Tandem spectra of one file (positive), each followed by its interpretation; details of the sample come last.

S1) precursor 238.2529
56.0500   0.665 <C3H6N+>, 67.0546   0.318 <C5H7+>, 81.0702   0.267 <C6H9+>, 84.9600   0.219, 95.0858   0.085 <C7H11+>, 100.8688   0.048, 174.8932   0.057, 193.1226   0.058, 238.2535   1.000 <precursor>
What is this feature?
Ion formula C16H32N+; adduct and structure open. Observed at 5.5 min.

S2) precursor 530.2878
57.0340   0.369 <C3H5O+>, 67.0546   0.153 <C5H7+>, 91.0544   0.224 <C7H7+>, 93.0700   0.182 <C7H9+>, 95.0856   0.167 <C7H11+>, 103.0390   1.000 <C4H7O3+>, 105.0701   0.149 <C8H9+>, 119.0856   0.134 <C9H11+>, 157.0500   0.198 <C7H9O4+>, 389.2707   0.223 <C24H37O4+>
Annotation?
Ion formula C26H45NO8P+; adduct and structure open. Class: Glycerophospholipids. Observed at 6.2 min.

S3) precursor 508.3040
57.0703   0.061 <C4H9+>, 69.0703   0.069 <C5H9+>, 81.0699   0.063 <C6H9+>, 95.0856   0.134 <C7H11+>, 97.1012   0.071 <C7H13+>, 104.1072   0.473 <C5H14NO+>, 121.1014   0.147 <C9H13+>, 135.1161   0.052 <C10H15+>, 184.0738   0.110 <C5H15NO4P+>, 367.2851   1.000 <C22H39O4+>
Annotation?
Ion formula C24H47NO8P+; adduct and structure open. Observed at 6.6 min.

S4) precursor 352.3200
62.0605   1.000 <C2H8NO+>, 81.0701   0.102 <C6H9+>, 91.9327   0.056, 95.0856   0.125 <C7H11+>, 272.9919   0.065
Which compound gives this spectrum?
Fragments are those of a N-acylethanolamine. Mass fits NAE 20:2, C22H41NO2, as [M+H]+. Observed at 7.6 min.

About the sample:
Organism or sample type: Mus musculus
MS platform: Q Exactive
Extract: methanol-water (1:1)
Method: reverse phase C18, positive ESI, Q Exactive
Data set: ABX 3D Mouse Plates 1-16
